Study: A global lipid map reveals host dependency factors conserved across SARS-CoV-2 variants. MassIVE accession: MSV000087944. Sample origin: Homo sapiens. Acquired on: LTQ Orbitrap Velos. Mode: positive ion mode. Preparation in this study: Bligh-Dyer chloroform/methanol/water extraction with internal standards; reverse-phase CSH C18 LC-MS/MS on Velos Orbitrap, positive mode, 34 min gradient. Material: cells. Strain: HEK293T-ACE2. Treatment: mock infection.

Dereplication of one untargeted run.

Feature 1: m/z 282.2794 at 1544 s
95.086 <5%> C7H11+ (C11H25NO lost); 97.065 <2%> C6H9O+ (C12H27N lost); 97.101 <10%> C7H13+ (C11H23NO lost); 100.076 <5%> C5H10NO+ (C13H26 lost); 107.085 <2%> C8H11+ (C10H25NO lost); 109.101 <5%> C8H13+ (C10H23NO lost); 111.081 <3%> C7H11O+ (C11H25N lost); 111.117 <7%> C8H15+ (C10H21NO lost); 114.091 <8%> C6H12NO+ (C12H24 lost); 121.101 <5%> C9H13+ (C9H23NO lost); 123.117 <4%> C9H15+ (C9H21NO lost); 125.096 <3%> C8H13O+ (C10H23N lost); 125.133 <2%> C9H17+ (C9H19NO lost); 128.107 <6%> C7H14NO+ (C11H22 lost); 135.117 <6%> C10H15+ (C8H21NO lost); 137.133 <2%> C10H17+ (C8H19NO lost); 139.112 <3%> C9H15O+ (C9H21N lost); 142.123 <5%> C8H16NO+ (C10H20 lost); 149.133 <6%> C11H17+ (C7H19NO lost); 151.149 <2%> C11H19+ (C7H17NO lost); 153.128 <2%> C10H17O+ (C8H19N lost); 156.139 <3%> C9H18NO+ (C9H18 lost); 163.148 <5%>; 165.164 <2%> C12H21+ (C6H15NO lost); 167.143 <2%> C11H19O+ (C7H17N lost); 170.154 <3%> C10H20NO+ (C8H16 lost); 177.164 <3%>; 181.159 <2%> C12H21O+ (C6H15N lost); 184.170 <3%> C11H22NO+ (C7H14 lost); 191.180 <3%>; 198.186 <3%> C12H24NO+ (C6H12 lost); 212.201 <3%> C13H26NO+ (C5H10 lost); 226.217 <2%> C14H28NO+ (C4H8 lost); 247.243 <24%> C18H31+ (H2O + NH3 lost); 265.253 <23%> C18H33O+ (NH3 lost); 282.280 <100%> C18H36NO+ (precursor)
Best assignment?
C18H35NO, seen as [M+H]+: FA 18:1 amide. (fatty acid amide)

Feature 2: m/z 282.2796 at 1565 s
95.086 <6%> C7H11+ (C11H25NO lost); 97.065 <2%> C6H9O+ (C12H27N lost); 97.101 <9%> C7H13+ (C11H23NO lost); 100.076 <4%> C5H10NO+ (C13H26 lost); 107.086 <2%> C8H11+ (C10H25NO lost); 109.101 <5%> C8H13+ (C10H23NO lost); 111.081 <3%> C7H11O+ (C11H25N lost); 111.117 <8%> C8H15+ (C10H21NO lost); 114.092 <9%> C6H12NO+ (C12H24 lost); 121.101 <4%> C9H13+ (C9H23NO lost); 123.117 <4%> C9H15+ (C9H21NO lost); 125.096 <3%> C8H13O+ (C10H23N lost); 125.133 <3%> C9H17+ (C9H19NO lost); 128.107 <6%> C7H14NO+ (C11H22 lost); 135.117 <7%> C10H15+ (C8H21NO lost); 137.133 <2%> C10H17+ (C8H19NO lost); 139.112 <3%> C9H15O+ (C9H21N lost); 142.123 <5%> C8H16NO+ (C10H20 lost); 149.133 <6%> C11H17+ (C7H19NO lost); 151.149 <2%> C11H19+ (C7H17NO lost); 153.128 <3%> C10H17O+ (C8H19N lost); 156.139 <4%> C9H18NO+ (C9H18 lost); 163.149 <5%>; 165.164 <2%> C12H21+ (C6H15NO lost); 167.144 <2%> C11H19O+ (C7H17N lost); 170.155 <3%> C10H20NO+ (C8H16 lost); 177.165 <4%>; 184.170 <3%> C11H22NO+ (C7H14 lost); 191.180 <2%>; 198.186 <2%> C12H24NO+ (C6H12 lost); 209.190 <2%>; 212.202 <2%> C13H26NO+ (C5H10 lost); 226.217 <2%> C14H28NO+ (C4H8 lost); 247.243 <25%> C18H31+ (H2O + NH3 lost); 265.254 <25%> C18H33O+ (NH3 lost); 282.280 <100%> C18H36NO+ (precursor)
Annotation?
[M+H]+ of FA 18:1 amide, C18H35NO; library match, given at the level the spectrum supports. Compound class: fatty acid amide.

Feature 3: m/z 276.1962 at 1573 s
163.113 <4%> C11H15O+ (C6H11NO lost); 171.120 <4%>; 177.128 <14%> C12H17O+ (C5H9NO lost); 220.134 <12%> C13H18NO2+ (C4H8 lost); 233.191 <12%> C16H25O+ (HNCO lost); 234.186 <100%> C15H24NO+ (C2H2O lost); 276.197 <42%> C17H26NO2+ (precursor)
Identity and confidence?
Composition C17H26NO2+; not identified further. Estimated probability 0.99.

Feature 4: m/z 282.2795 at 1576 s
95.086 <6%> C7H11+ (C11H25NO lost); 97.065 <3%> C6H9O+ (C12H27N lost); 97.101 <11%> C7H13+ (C11H23NO lost); 100.076 <5%> C5H10NO+ (C13H26 lost); 107.086 <2%> C8H11+ (C10H25NO lost); 109.102 <5%> C8H13+ (C10H23NO lost); 111.081 <4%> C7H11O+ (C11H25N lost); 111.117 <7%> C8H15+ (C10H21NO lost); 114.092 <8%> C6H12NO+ (C12H24 lost); 121.101 <5%> C9H13+ (C9H23NO lost); 123.117 <3%> C9H15+ (C9H21NO lost); 125.096 <3%> C8H13O+ (C10H23N lost); 125.133 <3%> C9H17+ (C9H19NO lost); 128.107 <7%> C7H14NO+ (C11H22 lost); 135.117 <7%> C10H15+ (C8H21NO lost); 137.133 <2%> C10H17+ (C8H19NO lost); 139.112 <3%> C9H15O+ (C9H21N lost); 142.123 <5%> C8H16NO+ (C10H20 lost); 149.133 <7%> C11H17+ (C7H19NO lost); 151.148 <2%> C11H19+ (C7H17NO lost); 153.128 <2%> C10H17O+ (C8H19N lost); 156.139 <3%> C9H18NO+ (C9H18 lost); 163.149 <5%>; 167.144 <2%> C11H19O+ (C7H17N lost); 170.154 <3%> C10H20NO+ (C8H16 lost); 177.164 <3%>; 181.159 <1%> C12H21O+ (C6H15N lost); 184.170 <2%> C11H22NO+ (C7H14 lost); 191.180 <3%>; 195.175 <2%> C13H23O+ (C5H13N lost); 198.186 <3%> C12H24NO+ (C6H12 lost); 212.202 <3%> C13H26NO+ (C5H10 lost); 226.217 <2%> C14H28NO+ (C4H8 lost); 247.243 <24%> C18H31+ (H2O + NH3 lost); 265.254 <23%> C18H33O+ (NH3 lost); 282.280 <100%> C18H36NO+ (precursor)
Identity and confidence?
Composition C18H36NO+; not identified further. Class: Fatty Acyls. Estimated probability 1.00.

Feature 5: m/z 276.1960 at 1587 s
163.112 <3%>; 164.072 <2%>; 171.121 <4%>; 177.128 <12%> C12H17O+ (C5H9NO lost); 220.134 <13%> C13H18NO2+ (C4H8 lost); 233.191 <13%> C16H25O+ (HNCO lost); 234.186 <100%> C15H24NO+ (C2H2O lost); 276.197 <42%> C17H26NO2+ (precursor)
Identity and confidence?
Composition C17H26NO2+; not identified further. Estimated probability 0.99.

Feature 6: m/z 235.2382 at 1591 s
118.123 <100%> C6H16NO+ (C6H15NO lost); 132.139 <8%> C7H18NO+ (C5H13NO lost)
Best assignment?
Composition C12H31N2O2+; not identified further. Estimated probability 0.97.

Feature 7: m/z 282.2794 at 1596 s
95.086 <5%> C7H11+ (C11H25NO lost); 97.065 <3%> C6H9O+ (C12H27N lost); 97.101 <10%> C7H13+ (C11H23NO lost); 100.076 <5%> C5H10NO+ (C13H26 lost); 107.086 <2%> C8H11+ (C10H25NO lost); 109.101 <5%> C8H13+ (C10H23NO lost); 111.081 <3%> C7H11O+ (C11H25N lost); 111.117 <8%> C8H15+ (C10H21NO lost); 114.091 <9%> C6H12NO+ (C12H24 lost); 121.101 <5%> C9H13+ (C9H23NO lost); 123.117 <3%> C9H15+ (C9H21NO lost); 125.096 <4%> C8H13O+ (C10H23N lost); 125.133 <2%> C9H17+ (C9H19NO lost); 128.107 <7%> C7H14NO+ (C11H22 lost); 135.117 <6%> C10H15+ (C8H21NO lost); 137.133 <2%> C10H17+ (C8H19NO lost); 139.112 <3%> C9H15O+ (C9H21N lost); 142.123 <5%> C8H16NO+ (C10H20 lost); 149.133 <6%> C11H17+ (C7H19NO lost); 151.149 <2%> C11H19+ (C7H17NO lost); 153.128 <2%> C10H17O+ (C8H19N lost); 156.139 <4%> C9H18NO+ (C9H18 lost); 163.149 <4%>; 165.164 <2%> C12H21+ (C6H15NO lost); 167.143 <2%> C11H19O+ (C7H17N lost); 170.154 <3%> C10H20NO+ (C8H16 lost); 177.164 <3%>; 184.170 <3%> C11H22NO+ (C7H14 lost); 191.180 <3%>; 195.175 <2%> C13H23O+ (C5H13N lost); 198.185 <3%> C12H24NO+ (C6H12 lost); 212.202 <3%> C13H26NO+ (C5H10 lost); 226.217 <2%> C14H28NO+ (C4H8 lost); 247.243 <23%> C18H31+ (H2O + NH3 lost); 265.253 <23%> C18H33O+ (NH3 lost); 282.280 <100%> C18H36NO+ (precursor)
Best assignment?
[M+H]+ of FA 18:1 amide, C18H35NO; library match, given at the level the spectrum supports. Double-bond position and branching are not determined. (fatty acid amide)

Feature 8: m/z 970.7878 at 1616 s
91.054 <32%> C7H7+; 93.070 <31%> C7H9+; 95.085 <38%> C7H11+; 105.069 <22%> C8H9+; 107.085 <22%> C8H11+; 109.101 <23%> C8H13+; 117.070 <29%> C9H9+; 119.086 <34%> C9H11+; 121.101 <21%> C9H13+; 123.116 <7%> C9H15+; 129.070 <13%> C10H9+; 131.086 <34%> C10H11+; 133.101 <36%> C10H13+; 135.116 <15%> C10H15+; 143.085 <20%> C11H11+; 145.101 <28%> C11H13+; 147.116 <12%>; 159.116 <23%> C12H15+; 161.132 <14%> C12H17+; 173.131 <18%>; 175.147 <11%>; 185.133 <7%> C14H17+; 187.148 <7%> C14H19+; 199.147 <11%>; 201.164 <17%> C15H21+; 203.179 <10%> C15H23+; 239.237 <14%> C16H31O+; 311.237 <10%> C22H31O+; 313.272 <17%>; 339.287 <7%>; 522.576 <6%>; 623.504 <36%> C41H67O4+; 625.519 <100%> C41H69O4+; 697.517 <20%>; 849.034 <9%>; 893.216 <7%>
Identity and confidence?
triacylglycerol; TG 60:11; C63H100O6; [M+NH4]+.

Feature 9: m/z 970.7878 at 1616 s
293.292 <3%>; 311.205 <3%>; 313.254 <6%> C22H33O+; 339.291 <2%>; 623.552 <24%>; 624.588 <3%>; 625.571 <100%> C46H73+; 626.186 <3%>; 627.587 <6%> C46H75+; 649.532 <7%>; 671.607 <2%>; 697.549 <10%>; 935.858 <2%>; 953.783 <39%> C63H103NO5+•
What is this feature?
Composition C63H104NO6+; not identified further. Estimated probability 0.92.

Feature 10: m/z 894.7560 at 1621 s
91.055 <6%> C7H7+; 93.070 <7%> C7H9+; 95.086 <24%> C7H11+; 97.101 <10%> C7H13+; 105.070 <5%> C8H9+; 107.085 <8%> C8H11+; 109.101 <17%> C8H13+; 111.117 <7%> C8H15+; 117.070 <5%> C9H9+; 119.086 <7%> C9H11+; 121.101 <11%> C9H13+; 123.117 <9%> C9H15+; 131.086 <10%> C10H11+; 133.101 <8%> C10H13+; 135.117 <9%> C10H15+; 143.087 <5%>; 145.102 <6%> C11H13+; 147.118 <4%> C11H15+; 149.133 <7%> C11H17+; 159.117 <6%> C12H15+; 173.134 <5%>; 185.133 <4%> C14H17+; 201.166 <4%>; 211.207 <11%> C14H27O+; 237.222 <5%> C16H29O+; 239.238 <4%> C16H31O+; 265.255 <7%>; 285.243 <7%> C17H33O3+; 293.228 <6%>; 311.239 <6%>; 339.291 <6%>; 549.489 <100%> C35H65O4+; 595.473 <17%> C39H63O4+; 621.491 <7%> C41H65O4+; 623.507 <7%> C41H67O4+; 649.519 <18%> C43H69O4+
Best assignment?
triacylglycerol; TG 54:7; C57H96O6; [M+NH4]+. Only the total of carbons and double bonds is known.

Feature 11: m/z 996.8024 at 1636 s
91.054 <34%> C7H7+; 93.070 <26%> C7H9+; 95.086 <32%> C7H11+; 97.101 <7%> C7H13+; 105.070 <18%> C8H9+; 107.086 <18%> C8H11+; 109.101 <20%> C8H13+; 117.070 <19%> C9H9+; 119.086 <24%> C9H11+; 121.101 <20%> C9H13+; 123.116 <7%> C9H15+; 129.070 <22%> C10H9+; 131.086 <41%> C10H11+; 133.102 <22%> C10H13+; 141.070 <7%> C11H9+; 143.086 <15%> C11H11+; 145.102 <21%> C11H13+; 147.117 <10%> C11H15+; 155.086 <7%> C12H11+; 157.101 <12%> C12H13+; 159.117 <16%> C12H15+; 161.133 <8%> C12H17+; 171.117 <9%> C13H15+; 173.133 <11%> C13H17+; 185.133 <11%> C14H17+; 199.149 <8%> C15H19+; 201.165 <6%> C15H21+; 213.165 <11%> C16H21+; 227.180 <8%> C17H23+; 267.270 <8%> C18H35O+; 293.227 <11%> C22H29+; 311.238 <9%> C22H31O+; 341.308 <16%> C24H39N+•; 574.994 <6%>; 651.536 <100%> C43H71O4+; 695.504 <18%> C47H67O4+
Annotation?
triacylglycerol; TG 62:12; C65H102O6; [M+NH4]+. Sum composition; the individual chains are not resolved.

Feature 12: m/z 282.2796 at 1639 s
95.086 <6%> C7H11+ (C11H25NO lost); 97.065 <2%> C6H9O+ (C12H27N lost); 97.101 <10%> C7H13+ (C11H23NO lost); 100.076 <5%> C5H10NO+ (C13H26 lost); 107.086 <2%> C8H11+ (C10H25NO lost); 109.101 <5%> C8H13+ (C10H23NO lost); 111.081 <5%> C7H11O+ (C11H25N lost); 111.117 <9%> C8H15+ (C10H21NO lost); 114.091 <9%> C6H12NO+ (C12H24 lost); 121.101 <5%> C9H13+ (C9H23NO lost); 123.117 <4%> C9H15+ (C9H21NO lost); 125.096 <5%> C8H13O+ (C10H23N lost); 125.133 <3%> C9H17+ (C9H19NO lost); 128.107 <7%> C7H14NO+ (C11H22 lost); 135.117 <7%> C10H15+ (C8H21NO lost); 137.133 <2%> C10H17+ (C8H19NO lost); 139.112 <3%> C9H15O+ (C9H21N lost); 142.123 <5%> C8H16NO+ (C10H20 lost); 149.133 <6%> C11H17+ (C7H19NO lost); 151.149 <2%> C11H19+ (C7H17NO lost); 153.128 <2%> C10H17O+ (C8H19N lost); 156.138 <4%> C9H18NO+ (C9H18 lost); 163.148 <4%>; 165.164 <2%> C12H21+ (C6H15NO lost); 167.144 <2%> C11H19O+ (C7H17N lost); 170.154 <3%> C10H20NO+ (C8H16 lost); 177.164 <3%>; 184.170 <3%> C11H22NO+ (C7H14 lost); 191.180 <3%>; 198.186 <3%> C12H24NO+ (C6H12 lost); 212.201 <3%> C13H26NO+ (C5H10 lost); 226.217 <2%> C14H28NO+ (C4H8 lost); 240.234 <2%>; 247.243 <24%> C18H31+ (H2O + NH3 lost); 265.253 <23%> C18H33O+ (NH3 lost); 282.280 <100%> C18H36NO+ (precursor)
Which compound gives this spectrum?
[M+H]+ of FA 18:1 amide, C18H35NO; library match, given at the level the spectrum supports. Belongs to fatty acid amide.

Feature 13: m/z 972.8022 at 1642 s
293.199 <3%>; 311.205 <4%>; 313.191 <6%>; 339.229 <3%>; 623.474 <19%>; 625.519 <25%> C41H69O4+; 627.540 <100%> C44H69NO+•; 629.516 <7%> C40H69O5+; 649.522 <11%> C43H69O4+; 651.528 <5%>; 673.561 <2%>; 699.535 <15%> C47H71O4+; 937.871 <3%>; 955.753 <46%>
Best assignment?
Composition C63H106NO6+; not identified further. Class: Glycerolipids. Estimated probability 1.00.

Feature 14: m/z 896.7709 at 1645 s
267.129 <4%>; 285.139 <8%>; 313.276 <8%>; 321.291 <2%>; 339.198 <6%>; 523.469 <18%>; 549.488 <50%> C35H65O4+; 551.427 <5%>; 575.560 <9%>; 577.488 <100%> C39H63NO2+•; 595.452 <3%>; 597.499 <21%>; 623.546 <27%>; 625.466 <6%>; 651.516 <9%>; 861.786 <6%>; 879.685 <80%>
Identity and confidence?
Composition C57H102NO6+; not identified further. Class: Glycerolipids. Estimated probability 0.99.

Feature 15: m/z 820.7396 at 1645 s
95.086 <15%> C7H11+; 97.101 <8%> C7H13+; 108.028 <2%>; 109.101 <17%> C8H13+; 111.081 <5%> C7H11O+; 111.117 <6%> C8H15+; 121.101 <15%> C9H13+; 123.117 <10%> C9H15+; 135.117 <10%> C10H15+; 137.132 <8%> C10H17+; 149.133 <5%> C11H17+; 151.150 <2%>; 170.110 <2%>; 172.171 <2%>; 211.206 <13%> C14H27O+; 217.256 <2%>; 219.211 <7%> C16H27+; 223.802 <2%>; 237.222 <10%> C16H29O+; 239.203 <3%>; 239.237 <6%> C16H31O+; 239.260 <2%>; 263.236 <4%>; 265.254 <8%>; 285.244 <6%>; 313.275 <3%>; 521.458 <44%> C33H61O4+; 523.474 <24%> C33H63O4+; 547.473 <52%> C35H63O4+; 549.489 <100%> C35H65O4+; 575.505 <48%> C37H67O4+; 577.518 <10%> C37H69O4+; 603.161 <2%>; 603.534 <6%> C39H71O4+; 644.074 <3%>; 692.985 <3%>
Annotation?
[M+NH4]+ of TG 48:2, C51H94O6 (rule-based lipid annotation).

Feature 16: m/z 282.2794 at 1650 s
95.086 <5%> C7H11+ (C11H25NO lost); 97.065 <3%> C6H9O+ (C12H27N lost); 97.101 <9%> C7H13+ (C11H23NO lost); 100.076 <5%> C5H10NO+ (C13H26 lost); 107.086 <1%> C8H11+ (C10H25NO lost); 109.101 <5%> C8H13+ (C10H23NO lost); 111.081 <3%> C7H11O+ (C11H25N lost); 111.117 <8%> C8H15+ (C10H21NO lost); 114.092 <8%> C6H12NO+ (C12H24 lost); 121.101 <4%> C9H13+ (C9H23NO lost); 123.117 <3%> C9H15+ (C9H21NO lost); 125.096 <3%> C8H13O+ (C10H23N lost); 125.133 <2%> C9H17+ (C9H19NO lost); 128.107 <6%> C7H14NO+ (C11H22 lost); 135.117 <6%> C10H15+ (C8H21NO lost); 137.133 <3%> C10H17+ (C8H19NO lost); 139.112 <3%> C9H15O+ (C9H21N lost); 142.123 <5%> C8H16NO+ (C10H20 lost); 149.133 <6%> C11H17+ (C7H19NO lost); 151.148 <2%> C11H19+ (C7H17NO lost); 153.128 <2%> C10H17O+ (C8H19N lost); 156.139 <4%> C9H18NO+ (C9H18 lost); 163.149 <5%>; 165.164 <2%> C12H21+ (C6H15NO lost); 167.144 <2%> C11H19O+ (C7H17N lost); 170.154 <4%> C10H20NO+ (C8H16 lost); 177.164 <3%>; 181.159 <2%> C12H21O+ (C6H15N lost); 184.170 <3%> C11H22NO+ (C7H14 lost); 191.180 <3%>; 198.186 <3%> C12H24NO+ (C6H12 lost); 212.201 <3%> C13H26NO+ (C5H10 lost); 226.217 <3%> C14H28NO+ (C4H8 lost); 247.243 <23%> C18H31+ (H2O + NH3 lost); 265.253 <23%> C18H33O+ (NH3 lost); 282.280 <100%> C18H36NO+ (precursor)
Identity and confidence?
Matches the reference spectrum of FA 18:1 amide: C18H35NO, ion [M+H]+. Belongs to fatty acid amide.

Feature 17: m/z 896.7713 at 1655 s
91.054 <5%> C7H7+; 93.070 <5%> C7H9+; 95.086 <19%> C7H11+; 97.101 <6%> C7H13+; 105.070 <6%> C8H9+; 107.086 <4%>; 109.101 <15%> C8H13+; 117.070 <5%> C9H9+; 119.086 <7%> C9H11+; 121.101 <5%> C9H13+; 123.117 <8%> C9H15+; 129.070 <3%>; 131.086 <8%> C10H11+; 133.101 <5%> C10H13+; 137.133 <4%> C10H17+; 143.086 <3%>; 145.102 <5%> C11H13+; 147.117 <4%>; 157.102 <3%>; 159.117 <5%> C12H15+; 161.133 <3%>; 171.117 <4%> C13H15+; 173.133 <4%>; 199.148 <3%>; 201.164 <5%> C15H21+; 211.206 <3%>; 213.165 <3%>; 227.180 <3%>; 239.238 <15%> C16H31O+; 293.227 <6%> C22H29+; 311.238 <6%> C22H31O+; 313.275 <11%> C19H37O3+; 551.505 <100%> C35H67O4+; 595.475 <6%> C39H63O4+; 623.505 <38%> C41H67O4+; 651.537 <5%> C43H71O4+
Annotation?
Lipid: TG 54:6 (C57H98O6, [M+NH4]+).

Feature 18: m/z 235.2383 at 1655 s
118.123 <100%> C6H16NO+ (C6H15NO lost); 132.139 <7%> C7H18NO+ (C5H13NO lost)
Best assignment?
Composition C12H31N2O2+; not identified further. Estimated probability 0.97.
